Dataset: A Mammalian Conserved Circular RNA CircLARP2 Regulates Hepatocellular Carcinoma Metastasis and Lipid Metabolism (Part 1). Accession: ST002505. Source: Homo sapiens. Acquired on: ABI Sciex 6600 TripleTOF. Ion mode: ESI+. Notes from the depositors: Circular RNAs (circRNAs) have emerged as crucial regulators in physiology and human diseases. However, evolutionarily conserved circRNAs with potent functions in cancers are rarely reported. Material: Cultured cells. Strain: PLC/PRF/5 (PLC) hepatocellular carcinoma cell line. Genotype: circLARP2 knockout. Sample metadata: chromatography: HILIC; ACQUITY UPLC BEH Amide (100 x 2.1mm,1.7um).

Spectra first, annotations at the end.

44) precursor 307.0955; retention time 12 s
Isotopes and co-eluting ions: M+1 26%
(121.0273,1000) = C7H5O2+ (loss of C12H10O2) | (213.0557,603) = C13H9O3+ (loss of C6H6O) | (307.0929,122) = C19H15O4+ (precursor) | (93.0312,70) | (157.0603,47) | (65.0379,36) | (185.0571,36) | (149.0192,29)
56) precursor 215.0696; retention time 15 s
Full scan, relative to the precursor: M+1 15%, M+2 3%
(121.0273,1000) = C7H5O2+ (loss of C6H6O) | (93.0326,211) = C6H5O+ (loss of C7H6O2) | (65.0402,112) | (69.0683,43) | (71.0477,33) | (83.0834,33) | (95.0850,33) | (55.0538,26) | (67.0546,26) | (79.0602,26)
219) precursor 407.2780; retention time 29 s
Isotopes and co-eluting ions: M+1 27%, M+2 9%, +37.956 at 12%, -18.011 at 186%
(149.0243,1000) = C8H5O3+ | (69.0694,142) = C5H9+ | (71.0833,80) | (57.0707,61) = C4H9+ | (111.1148,57) | (167.0353,30)
224) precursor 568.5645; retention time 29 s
(568.5654,1000) = C36H74NO3+ (precursor) | (540.5425,62) | (284.2961,58) = C18H38NO+ | (312.3257,54) = C20H42NO+ | (283.2569,30) | (311.2934,26) = C20H39O2+ | (566.7977,7) | (566.7676,5)
229) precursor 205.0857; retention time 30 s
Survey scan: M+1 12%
(149.0226,1000) = C8H5O3+ (loss of C4H8) | (121.0288,462) = C7H5O2+ (loss of C5H8O) | (93.0340,293) = C6H5O+ (loss of C6H8O2) | (65.0390,220) = C5H5+ (loss of C7H8O3) | (107.0452,220) | (41.0399,147) | (43.0175,147) = C2H3O+ (loss of C10H10O2) | (77.0392,147) = C6H5+ (loss of C6H8O3) | (87.0465,147) | (91.0549,147) = C7H7+ (loss of C5H6O3)
273) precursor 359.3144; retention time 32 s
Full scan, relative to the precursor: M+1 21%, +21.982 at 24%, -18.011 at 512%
(71.0856,1000) = C5H11+ | (57.0696,977) = C4H9+ | (95.0837,640) | (85.1001,561) = C6H13+ | (81.0720,381) | (109.0991,360) | (83.0847,265) = C6H11+ | (67.0512,251) | (97.1030,212) | (123.1155,197) = C9H15+
283) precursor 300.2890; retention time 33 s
(282.2787,1000) = C18H36NO+ (loss of H2O) | (100.0763,259) = C5H10NO+ | (86.0607,180) = C4H8NO+ | (300.2926,126) = C18H38NO2+ (precursor) | (62.0606,73) = C2H8NO+ | (71.0845,46) = C5H11+ | (57.0675,46) | (118.0850,39) | (43.0571,33) | (70.0645,29)
285) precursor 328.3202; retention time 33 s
(310.3075,1000) = C20H40NO+ (loss of H2O) | (100.0735,192) | (328.3174,182) = C20H42NO2+ (precursor) | (62.0584,130) | (86.0594,115) | (57.0696,51) = C4H9+ | (85.1027,47) | (118.0834,38) | (71.0845,38) = C5H11+ | (44.0485,35)

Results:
44 (307.0955): C19H15O4+; most likely C19H14O4 as [M+H]+. No structure assigned. Class: Benzene and substituted derivatives. Confidence 0.96.
Structure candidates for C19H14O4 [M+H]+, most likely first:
  O=C(c1ccc(O)cc1)c1ccc(O)cc1-c1ccc(O)cc1: 0.11
  [4-(4-hydroxyphenoxy)phenyl]-(4-hydroxyphenyl)methanone, O=C(c1ccc(O)cc1)c1ccc(Oc2ccc(O)cc2)cc1: 0.04
  O=C(c1ccc(O)cc1)c1ccc(O)c(-c2ccc(O)cc2)c1: 0.03
  not listed: 0.82
56 (215.0696): C13H11O3+; most likely C13H10O3 as [M+H]+. No structure assigned.
Structure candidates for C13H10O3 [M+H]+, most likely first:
  phenyl (E)-3-(furan-2-yl)prop-2-enoate, O=C(C=Cc1ccco1)Oc1ccccc1: 0.44
  Phenyl salicylate, O=C(Oc1ccccc1)c1ccccc1O: 0.13
  phenyl (E)-3-(furan-3-yl)prop-2-enoate, O=C(C=Cc1ccoc1)Oc1ccccc1: 0.03
  not listed: 0.40
219 (407.2780): C24H39O5+; most likely C24H38O5 as [M+H]+. No structure assigned. Class: Benzene and substituted derivatives. Confidence 0.97.
224 (568.5645): The ion is C36H74NO3+. Class: Fatty Acyls. Confidence 0.99.
229 (205.0857): The ion is C12H13O3+.
Structure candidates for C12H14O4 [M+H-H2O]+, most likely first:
  Monobutyl phthalate, CCCCOC(=O)c1ccccc1C(=O)O: 0.26
  not listed: 0.74
273 (359.3144): C21H42O4, seen as [M+H]+: MG 18:0. The spectrum gives chain length, not branching or attachment site. Compound class: monoacylglycerol.
283 (300.2890): The ion is C18H38NO2+. Confidence 1.00.
285 (328.3202): Level 3: related to SPB 18:0;O, with +C2H2O (+42.0106 Da). Ion C20H42NO2+, neutral C20H41NO2. The formula is firmer than the structure.
